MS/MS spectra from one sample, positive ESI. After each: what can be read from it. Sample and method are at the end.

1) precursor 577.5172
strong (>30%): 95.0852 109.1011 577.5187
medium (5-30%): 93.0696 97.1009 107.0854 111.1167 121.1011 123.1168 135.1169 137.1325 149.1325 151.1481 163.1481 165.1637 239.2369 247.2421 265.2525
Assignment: The ion is C37H69O4+. Likely class: Glycerolipids. Retention 1688 s.
Peaks: 93.0696: C7H9+ | 95.0852: C7H11+ | 97.1009: C7H13+ | 107.0854: C8H11+ | 109.1011: C8H13+ | 111.1167: C8H15+ | 121.1011: C9H13+ | 123.1168: C9H15+ | 135.1169: C10H15+ | 137.1325: C10H17+ | 149.1325: C11H17+ | 151.1481: C11H19+ | 163.1481: C12H19+ | 165.1637: C12H21+ | 239.2369: C16H31O+ | 247.2421: C18H31+ | 265.2525: C18H33O+ | 577.5187: precursor

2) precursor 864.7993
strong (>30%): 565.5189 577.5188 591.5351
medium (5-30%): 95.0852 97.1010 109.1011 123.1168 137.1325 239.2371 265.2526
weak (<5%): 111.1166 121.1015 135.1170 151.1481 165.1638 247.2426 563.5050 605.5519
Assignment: Level 3: TG 51:1 | C54H102O6 | [M+NH4]+. Retention 1692 s.
Peaks: 95.0852: C7H11+ | 97.1010: C7H13+ | 109.1011: C8H13+ | 111.1166: C8H15+ | 123.1168: C9H15+ | 135.1170: C10H15+ | 137.1325: C10H17+ | 165.1638: C12H21+ | 239.2371: C16H31O+ | 265.2526: C18H33O+ | 563.5050: C36H67O4+ | 565.5189: C36H69O4+ | 577.5188: C37H69O4+ | 591.5351: C38H71O4+

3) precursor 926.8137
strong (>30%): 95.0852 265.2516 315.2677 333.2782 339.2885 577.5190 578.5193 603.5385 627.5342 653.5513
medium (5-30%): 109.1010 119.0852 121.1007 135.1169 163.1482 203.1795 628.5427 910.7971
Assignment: triacylglycerol; TG 56:5; C59H104O6; [M+NH4]+. Sum composition; the individual chains are not resolved. Retention 1667 s.
Peaks: 95.0852: C7H11+ | 109.1010: C8H13+ | 119.0852: C9H11+ | 121.1007: C9H13+ | 135.1169: C10H15+ | 163.1482: C12H19+ | 203.1795: C15H23+ | 265.2516: C18H33O+ | 315.2677: C22H35O+ | 333.2782: C22H37O2+ | 339.2885: C21H39O3+ | 577.5190: C37H69O4+ | 627.5342: C41H71O4+ | 628.5427: C41H72O4+• | 653.5513: C43H73O4+ | 910.7971: C59H106O6+•

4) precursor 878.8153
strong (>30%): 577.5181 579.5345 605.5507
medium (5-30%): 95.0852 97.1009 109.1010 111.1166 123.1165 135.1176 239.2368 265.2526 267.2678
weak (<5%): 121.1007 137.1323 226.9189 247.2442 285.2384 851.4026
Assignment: [M+NH4]+ of TG 52:1, C55H104O6 (rule-based lipid annotation). Only the total of carbons and double bonds is known. Retention 1719 s.
Peaks: 95.0852: C7H11+ | 97.1009: C7H13+ | 109.1010: C8H13+ | 111.1166: C8H15+ | 121.1007: C9H13+ | 123.1165: C9H15+ | 135.1176: C10H15+ | 239.2368: C16H31O+ | 265.2526: C18H33O+ | 267.2678: C18H35O+ | 577.5181: C37H69O4+ | 579.5345: C37H71O4+ | 605.5507: C39H73O4+

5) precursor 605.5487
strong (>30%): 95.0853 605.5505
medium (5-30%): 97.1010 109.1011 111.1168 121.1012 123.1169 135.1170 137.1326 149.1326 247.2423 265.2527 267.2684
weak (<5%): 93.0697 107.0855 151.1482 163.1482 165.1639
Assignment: The ion is C39H73O4+. Retention 1718 s.
Peaks: 93.0697: C7H9+ | 95.0853: C7H11+ | 97.1010: C7H13+ | 107.0855: C8H11+ | 109.1011: C8H13+ | 111.1168: C8H15+ | 121.1012: C9H13+ | 123.1169: C9H15+ | 135.1170: C10H15+ | 137.1326: C10H17+ | 149.1326: C11H17+ | 151.1482: C11H19+ | 163.1482: C12H19+ | 165.1639: C12H21+ | 247.2423: C18H31+ | 265.2527: C18H33O+ | 267.2684: C18H35O+ | 605.5505: precursor

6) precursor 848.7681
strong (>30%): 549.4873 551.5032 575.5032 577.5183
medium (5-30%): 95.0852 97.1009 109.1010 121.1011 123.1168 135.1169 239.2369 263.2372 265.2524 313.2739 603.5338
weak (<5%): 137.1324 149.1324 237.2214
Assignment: Level 3: TG 50:2 | C53H98O6 | [M+NH4]+. Only the total of carbons and double bonds is known. Retention 1667 s.
Peaks: 95.0852: C7H11+ | 97.1009: C7H13+ | 109.1010: C8H13+ | 121.1011: C9H13+ | 123.1168: C9H15+ | 135.1169: C10H15+ | 137.1324: C10H17+ | 239.2369: C16H31O+ | 263.2372: C18H31O+ | 265.2524: C18H33O+ | 313.2739: C19H37O3+ | 549.4873: C35H65O4+ | 551.5032: C35H67O4+ | 575.5032: C37H67O4+ | 577.5183: C37H69O4+ | 603.5338: C39H71O4+

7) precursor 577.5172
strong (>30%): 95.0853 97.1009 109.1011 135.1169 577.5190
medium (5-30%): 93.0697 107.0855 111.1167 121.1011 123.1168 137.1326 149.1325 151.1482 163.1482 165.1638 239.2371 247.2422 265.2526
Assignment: The ion is C37H69O4+. Likely class: Glycerolipids. Retention 1679 s.
Peaks: 93.0697: C7H9+ | 95.0853: C7H11+ | 97.1009: C7H13+ | 107.0855: C8H11+ | 109.1011: C8H13+ | 111.1167: C8H15+ | 121.1011: C9H13+ | 123.1168: C9H15+ | 135.1169: C10H15+ | 137.1326: C10H17+ | 149.1325: C11H17+ | 151.1482: C11H19+ | 163.1482: C12H19+ | 165.1638: C12H21+ | 239.2371: C16H31O+ | 247.2422: C18H31+ | 265.2526: C18H33O+ | 577.5190: precursor

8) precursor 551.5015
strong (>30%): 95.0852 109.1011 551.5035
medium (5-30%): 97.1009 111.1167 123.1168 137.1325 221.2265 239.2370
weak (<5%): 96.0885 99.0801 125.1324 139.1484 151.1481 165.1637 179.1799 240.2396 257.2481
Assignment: The ion is C35H67O4+. Retention 1684 s.
Peaks: 95.0852: C7H11+ | 97.1009: C7H13+ | 109.1011: C8H13+ | 111.1167: C8H15+ | 123.1168: C9H15+ | 125.1324: C9H17+ | 137.1325: C10H17+ | 151.1481: C11H19+ | 165.1637: C12H21+ | 221.2265: C16H29+ | 239.2370: C16H31O+ | 551.5035: precursor

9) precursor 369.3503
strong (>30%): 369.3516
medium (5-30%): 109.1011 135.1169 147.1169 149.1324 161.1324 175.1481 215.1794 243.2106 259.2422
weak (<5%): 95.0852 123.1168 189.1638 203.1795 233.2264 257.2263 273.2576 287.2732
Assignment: The ion is C27H45+. Retention 1700 s.
Peaks: 95.0852: C7H11+ | 109.1011: C8H13+ | 123.1168: C9H15+ | 135.1169: C10H15+ | 147.1169: C11H15+ | 149.1324: C11H17+ | 161.1324: C12H17+ | 175.1481: C13H19+ | 189.1638: C14H21+ | 203.1795: C15H23+ | 215.1794: C16H23+ | 233.2264: C17H29+ | 243.2106: C18H27+ | 257.2263: C19H29+ | 259.2422: C19H31+ | 273.2576: C20H33+ loss of C7H12 | 287.2732: C21H35+ loss of C6H10 | 369.3516: precursor

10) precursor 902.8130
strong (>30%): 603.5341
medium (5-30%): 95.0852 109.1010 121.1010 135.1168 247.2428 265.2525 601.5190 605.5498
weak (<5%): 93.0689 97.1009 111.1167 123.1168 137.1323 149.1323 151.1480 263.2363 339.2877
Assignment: Lipid: TG 54:3 (C57H104O6, [M+NH4]+). Retention 1685 s.
Peaks: 95.0852: C7H11+ | 109.1010: C8H13+ | 121.1010: C9H13+ | 135.1168: C10H15+ | 247.2428: C18H31+ | 265.2525: C18H33O+ | 601.5190: C39H69O4+ | 603.5341: C39H71O4+ | 605.5498: C39H73O4+

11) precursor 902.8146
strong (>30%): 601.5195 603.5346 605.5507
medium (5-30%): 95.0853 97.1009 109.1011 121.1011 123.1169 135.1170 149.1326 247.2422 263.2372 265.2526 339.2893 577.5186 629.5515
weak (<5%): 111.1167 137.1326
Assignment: Level 3: TG 54:3 | C57H104O6 | [M+NH4]+. Retention 1693 s.
Peaks: 95.0853: C7H11+ | 97.1009: C7H13+ | 109.1011: C8H13+ | 111.1167: C8H15+ | 121.1011: C9H13+ | 123.1169: C9H15+ | 135.1170: C10H15+ | 137.1326: C10H17+ | 149.1326: C11H17+ | 247.2422: C18H31+ | 263.2372: C18H31O+ | 265.2526: C18H33O+ | 339.2893: C21H39O3+ | 577.5186: C37H69O4+ | 601.5195: C39H69O4+ | 603.5346: C39H71O4+ | 605.5507: C39H73O4+ | 629.5515: C41H73O4+

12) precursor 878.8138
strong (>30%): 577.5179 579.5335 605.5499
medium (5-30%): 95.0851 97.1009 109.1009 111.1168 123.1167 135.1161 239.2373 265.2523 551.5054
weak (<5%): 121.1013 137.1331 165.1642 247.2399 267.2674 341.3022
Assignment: triacylglycerol; TG 52:1; C55H104O6; [M+NH4]+. Retention 1711 s.
Peaks: 95.0851: C7H11+ | 97.1009: C7H13+ | 109.1009: C8H13+ | 111.1168: C8H15+ | 121.1013: C9H13+ | 123.1167: C9H15+ | 135.1161: C10H15+ | 137.1331: C10H17+ | 239.2373: C16H31O+ | 265.2523: C18H33O+ | 267.2674: C18H35O+ | 551.5054: C35H67O4+ | 577.5179: C37H69O4+ | 579.5335: C37H71O4+ | 605.5499: C39H73O4+

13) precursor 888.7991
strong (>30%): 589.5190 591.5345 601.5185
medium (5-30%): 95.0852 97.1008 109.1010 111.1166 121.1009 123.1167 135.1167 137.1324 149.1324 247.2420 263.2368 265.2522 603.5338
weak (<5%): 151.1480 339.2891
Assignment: Level 3: TG 53:3 | C56H102O6 | [M+NH4]+. Retention 1662 s.
Peaks: 95.0852: C7H11+ | 97.1008: C7H13+ | 109.1010: C8H13+ | 111.1166: C8H15+ | 121.1009: C9H13+ | 123.1167: C9H15+ | 135.1167: C10H15+ | 137.1324: C10H17+ | 149.1324: C11H17+ | 247.2420: C18H31+ | 263.2368: C18H31O+ | 265.2522: C18H33O+ | 339.2891: C21H39O3+ | 589.5190: C38H69O4+ | 591.5345: C38H71O4+ | 601.5185: C39H69O4+ | 603.5338: C39H71O4+

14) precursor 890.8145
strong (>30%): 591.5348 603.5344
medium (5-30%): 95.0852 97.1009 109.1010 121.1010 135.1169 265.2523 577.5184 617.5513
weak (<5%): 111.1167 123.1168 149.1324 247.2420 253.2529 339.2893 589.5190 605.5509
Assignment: triacylglycerol; TG 53:2; C56H104O6; [M+NH4]+. Only the total of carbons and double bonds is known. Retention 1698 s.
Peaks: 95.0852: C7H11+ | 97.1009: C7H13+ | 109.1010: C8H13+ | 121.1010: C9H13+ | 135.1169: C10H15+ | 247.2420: C18H31+ | 253.2529: C17H33O+ | 265.2523: C18H33O+ | 577.5184: C37H69O4+ | 591.5348: C38H71O4+ | 603.5344: C39H71O4+ | 617.5513: C40H73O4+

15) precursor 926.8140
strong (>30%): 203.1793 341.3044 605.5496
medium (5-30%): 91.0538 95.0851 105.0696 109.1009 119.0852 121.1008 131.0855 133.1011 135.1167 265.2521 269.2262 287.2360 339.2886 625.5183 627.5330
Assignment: Lipid: TG 56:5 (C59H104O6, [M+NH4]+). Retention 1676 s.
Peaks: 91.0538: C7H7+ | 95.0851: C7H11+ | 105.0696: C8H9+ | 109.1009: C8H13+ | 119.0852: C9H11+ | 121.1008: C9H13+ | 131.0855: C10H11+ | 133.1011: C10H13+ | 135.1167: C10H15+ | 203.1793: C15H23+ | 265.2521: C18H33O+ | 269.2262: C20H29+ | 287.2360: C20H31O+ | 339.2886: C21H39O3+ | 341.3044: C21H41O3+ | 605.5496: C39H73O4+ | 625.5183: C41H69O4+ | 627.5330: C41H71O4+

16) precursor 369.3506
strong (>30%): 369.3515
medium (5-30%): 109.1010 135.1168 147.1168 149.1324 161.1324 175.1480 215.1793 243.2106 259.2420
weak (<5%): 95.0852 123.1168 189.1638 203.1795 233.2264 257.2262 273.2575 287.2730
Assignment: The ion is C27H45+. Likely class: Steroids and steroid derivatives. Retention 1674 s.
Peaks: 95.0852: C7H11+ | 109.1010: C8H13+ | 123.1168: C9H15+ | 135.1168: C10H15+ | 147.1168: C11H15+ | 149.1324: C11H17+ | 161.1324: C12H17+ | 175.1480: C13H19+ | 189.1638: C14H21+ | 203.1795: C15H23+ | 215.1793: C16H23+ | 233.2264: C17H29+ | 243.2106: C18H27+ | 257.2262: C19H29+ | 259.2420: C19H31+ | 273.2575: C20H33+ loss of C7H12 | 287.2730: C21H35+ loss of C6H10 | 369.3515: precursor

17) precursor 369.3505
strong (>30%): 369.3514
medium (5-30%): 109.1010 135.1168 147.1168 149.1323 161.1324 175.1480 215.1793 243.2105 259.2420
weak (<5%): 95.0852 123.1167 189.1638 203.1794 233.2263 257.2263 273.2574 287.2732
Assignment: The ion is C27H45+. Likely class: Steroids and steroid derivatives. Retention 1665 s.
Peaks: 95.0852: C7H11+ | 109.1010: C8H13+ | 123.1167: C9H15+ | 135.1168: C10H15+ | 147.1168: C11H15+ | 149.1323: C11H17+ | 161.1324: C12H17+ | 175.1480: C13H19+ | 189.1638: C14H21+ | 203.1794: C15H23+ | 215.1793: C16H23+ | 233.2263: C17H29+ | 243.2105: C18H27+ | 257.2263: C19H29+ | 259.2420: C19H31+ | 273.2574: C20H33+ loss of C7H12 | 287.2732: C21H35+ loss of C6H10 | 369.3514: precursor

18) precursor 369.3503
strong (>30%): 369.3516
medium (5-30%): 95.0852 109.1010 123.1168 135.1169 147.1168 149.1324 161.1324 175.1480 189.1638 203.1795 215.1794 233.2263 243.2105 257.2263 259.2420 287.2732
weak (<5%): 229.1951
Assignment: The ion is C27H45+. Retention 1683 s.
Peaks: 95.0852: C7H11+ | 109.1010: C8H13+ | 123.1168: C9H15+ | 135.1169: C10H15+ | 147.1168: C11H15+ | 149.1324: C11H17+ | 161.1324: C12H17+ | 175.1480: C13H19+ | 189.1638: C14H21+ | 203.1795: C15H23+ | 215.1794: C16H23+ | 229.1951: C17H25+ | 233.2263: C17H29+ | 243.2105: C18H27+ | 257.2263: C19H29+ | 259.2420: C19H31+ | 287.2732: C21H35+ loss of C6H10 | 369.3516: precursor

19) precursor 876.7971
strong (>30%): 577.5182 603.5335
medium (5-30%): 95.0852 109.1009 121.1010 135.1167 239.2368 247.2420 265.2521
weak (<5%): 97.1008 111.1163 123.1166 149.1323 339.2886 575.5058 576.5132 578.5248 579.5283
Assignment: triacylglycerol; TG 52:2; C55H102O6; [M+NH4]+. Sum composition; the individual chains are not resolved. Retention 1706 s.
Peaks: 95.0852: C7H11+ | 97.1008: C7H13+ | 109.1009: C8H13+ | 121.1010: C9H13+ | 123.1166: C9H15+ | 135.1167: C10H15+ | 149.1323: C11H17+ | 239.2368: C16H31O+ | 247.2420: C18H31+ | 265.2521: C18H33O+ | 577.5182: C37H69O4+ | 603.5335: C39H71O4+

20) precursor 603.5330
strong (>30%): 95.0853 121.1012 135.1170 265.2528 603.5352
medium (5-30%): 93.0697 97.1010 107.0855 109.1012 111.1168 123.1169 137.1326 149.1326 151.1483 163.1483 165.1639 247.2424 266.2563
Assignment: The ion is C39H71O4+. Likely class: Glycerolipids. Retention 1680 s.
Peaks: 93.0697: C7H9+ | 95.0853: C7H11+ | 97.1010: C7H13+ | 107.0855: C8H11+ | 109.1012: C8H13+ | 111.1168: C8H15+ | 121.1012: C9H13+ | 123.1169: C9H15+ | 135.1170: C10H15+ | 137.1326: C10H17+ | 149.1326: C11H17+ | 151.1483: C11H19+ | 163.1483: C12H19+ | 165.1639: C12H21+ | 247.2424: C18H31+ | 265.2528: C18H33O+ | 603.5352: precursor

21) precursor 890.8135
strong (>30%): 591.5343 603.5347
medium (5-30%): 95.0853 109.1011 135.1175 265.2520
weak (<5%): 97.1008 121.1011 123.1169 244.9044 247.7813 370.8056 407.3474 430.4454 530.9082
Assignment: Lipid: TG 53:2 (C56H104O6, [M+NH4]+). Only the total of carbons and double bonds is known. Retention 1689 s.
Peaks: 95.0853: C7H11+ | 97.1008: C7H13+ | 109.1011: C8H13+ | 135.1175: C10H15+ | 265.2520: C18H33O+ | 591.5343: C38H71O4+ | 603.5347: C39H71O4+

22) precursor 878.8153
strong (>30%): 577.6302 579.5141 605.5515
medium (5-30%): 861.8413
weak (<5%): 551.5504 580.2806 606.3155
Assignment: C55H108NO6+; most likely C55H104O6 as [M+NH4]+. No structure assigned. Likely class: Glycerolipids. Retention 1720 s.
Peaks: 577.6302: C40H81O+ | 605.5515: C39H73O4+

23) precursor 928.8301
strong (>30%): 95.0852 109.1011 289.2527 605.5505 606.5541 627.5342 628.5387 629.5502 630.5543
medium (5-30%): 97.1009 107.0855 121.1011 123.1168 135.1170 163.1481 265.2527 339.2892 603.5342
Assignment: [M+NH4]+ of TG 56:4, C59H106O6 (rule-based lipid annotation). Retention 1692 s.
Peaks: 95.0852: C7H11+ | 97.1009: C7H13+ | 107.0855: C8H11+ | 109.1011: C8H13+ | 121.1011: C9H13+ | 123.1168: C9H15+ | 135.1170: C10H15+ | 163.1481: C12H19+ | 265.2527: C18H33O+ | 289.2527: C20H33O+ | 339.2892: C21H39O3+ | 603.5342: C39H71O4+ | 605.5505: C39H73O4+ | 627.5342: C41H71O4+ | 629.5502: C41H73O4+

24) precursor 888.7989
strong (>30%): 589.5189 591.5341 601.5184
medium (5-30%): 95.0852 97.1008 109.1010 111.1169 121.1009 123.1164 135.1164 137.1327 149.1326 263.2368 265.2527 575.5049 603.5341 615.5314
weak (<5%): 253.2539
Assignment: Level 3: TG 53:3 | C56H102O6 | [M+NH4]+. Sum composition; the individual chains are not resolved. Retention 1670 s.
Peaks: 95.0852: C7H11+ | 97.1008: C7H13+ | 109.1010: C8H13+ | 111.1169: C8H15+ | 121.1009: C9H13+ | 123.1164: C9H15+ | 135.1164: C10H15+ | 137.1327: C10H17+ | 149.1326: C11H17+ | 263.2368: C18H31O+ | 265.2527: C18H33O+ | 575.5049: C37H67O4+ | 589.5189: C38H69O4+ | 591.5341: C38H71O4+ | 601.5184: C39H69O4+ | 603.5341: C39H71O4+

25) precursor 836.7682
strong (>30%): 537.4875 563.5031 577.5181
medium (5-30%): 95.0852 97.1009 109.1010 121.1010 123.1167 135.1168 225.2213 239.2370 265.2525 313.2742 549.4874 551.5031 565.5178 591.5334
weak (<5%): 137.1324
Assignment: Level 3: TG 49:1 | C52H98O6 | [M+NH4]+. Retention 1673 s.
Peaks: 95.0852: C7H11+ | 97.1009: C7H13+ | 109.1010: C8H13+ | 121.1010: C9H13+ | 123.1167: C9H15+ | 135.1168: C10H15+ | 137.1324: C10H17+ | 225.2213: C15H29O+ | 239.2370: C16H31O+ | 265.2525: C18H33O+ | 313.2742: C19H37O3+ | 537.4875: C34H65O4+ | 549.4874: C35H65O4+ | 551.5031: C35H67O4+ | 563.5031: C36H67O4+ | 565.5178: C36H69O4+ | 577.5181: C37H69O4+ | 591.5334: C38H71O4+

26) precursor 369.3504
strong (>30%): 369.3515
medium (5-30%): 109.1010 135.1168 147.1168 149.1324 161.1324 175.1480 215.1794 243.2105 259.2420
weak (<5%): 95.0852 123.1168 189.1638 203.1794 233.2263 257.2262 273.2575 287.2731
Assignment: The ion is C27H45+. Likely class: Steroids and steroid derivatives. Retention 1710 s.
Peaks: 95.0852: C7H11+ | 109.1010: C8H13+ | 123.1168: C9H15+ | 135.1168: C10H15+ | 147.1168: C11H15+ | 149.1324: C11H17+ | 161.1324: C12H17+ | 175.1480: C13H19+ | 189.1638: C14H21+ | 203.1794: C15H23+ | 215.1794: C16H23+ | 233.2263: C17H29+ | 243.2105: C18H27+ | 257.2262: C19H29+ | 259.2420: C19H31+ | 273.2575: C20H33+ loss of C7H12 | 287.2731: C21H35+ loss of C6H10 | 369.3515: precursor

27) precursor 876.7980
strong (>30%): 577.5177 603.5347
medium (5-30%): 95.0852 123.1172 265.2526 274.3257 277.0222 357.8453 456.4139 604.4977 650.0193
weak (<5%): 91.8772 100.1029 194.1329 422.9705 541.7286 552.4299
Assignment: [M+NH4]+ of TG 52:2, C55H102O6 (rule-based lipid annotation). Retention 1683 s.
Peaks: 95.0852: C7H11+ | 123.1172: C9H15+ | 265.2526: C18H33O+ | 577.5177: C37H69O4+ | 603.5347: C39H71O4+

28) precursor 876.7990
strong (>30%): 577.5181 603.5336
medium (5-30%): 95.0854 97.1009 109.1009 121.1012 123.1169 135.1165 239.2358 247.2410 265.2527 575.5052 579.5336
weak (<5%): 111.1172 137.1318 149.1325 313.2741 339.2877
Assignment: Level 3: TG 52:2 | C55H102O6 | [M+NH4]+. Sum composition; the individual chains are not resolved. Retention 1691 s.
Peaks: 95.0854: C7H11+ | 97.1009: C7H13+ | 109.1009: C8H13+ | 121.1012: C9H13+ | 123.1169: C9H15+ | 135.1165: C10H15+ | 239.2358: C16H31O+ | 247.2410: C18H31+ | 265.2527: C18H33O+ | 575.5052: C37H67O4+ | 577.5181: C37H69O4+ | 579.5336: C37H71O4+ | 603.5336: C39H71O4+

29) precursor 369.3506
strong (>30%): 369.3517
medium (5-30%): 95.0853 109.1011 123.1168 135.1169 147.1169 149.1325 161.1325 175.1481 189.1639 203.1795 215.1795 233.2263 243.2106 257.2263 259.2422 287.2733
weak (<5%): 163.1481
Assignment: The ion is C27H45+. Likely class: Steroids and steroid derivatives. Retention 1692 s.
Peaks: 95.0853: C7H11+ | 109.1011: C8H13+ | 123.1168: C9H15+ | 135.1169: C10H15+ | 147.1169: C11H15+ | 149.1325: C11H17+ | 161.1325: C12H17+ | 163.1481: C12H19+ | 175.1481: C13H19+ | 189.1639: C14H21+ | 203.1795: C15H23+ | 215.1795: C16H23+ | 233.2263: C17H29+ | 243.2106: C18H27+ | 257.2263: C19H29+ | 259.2422: C19H31+ | 287.2733: C21H35+ loss of C6H10 | 369.3517: precursor

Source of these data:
Species: Homo sapiens
Preparation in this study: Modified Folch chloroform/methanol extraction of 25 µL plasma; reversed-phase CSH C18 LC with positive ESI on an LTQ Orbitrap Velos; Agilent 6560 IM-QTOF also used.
Extract: modified Folch chloroform/methanol
Material: plasma
Method: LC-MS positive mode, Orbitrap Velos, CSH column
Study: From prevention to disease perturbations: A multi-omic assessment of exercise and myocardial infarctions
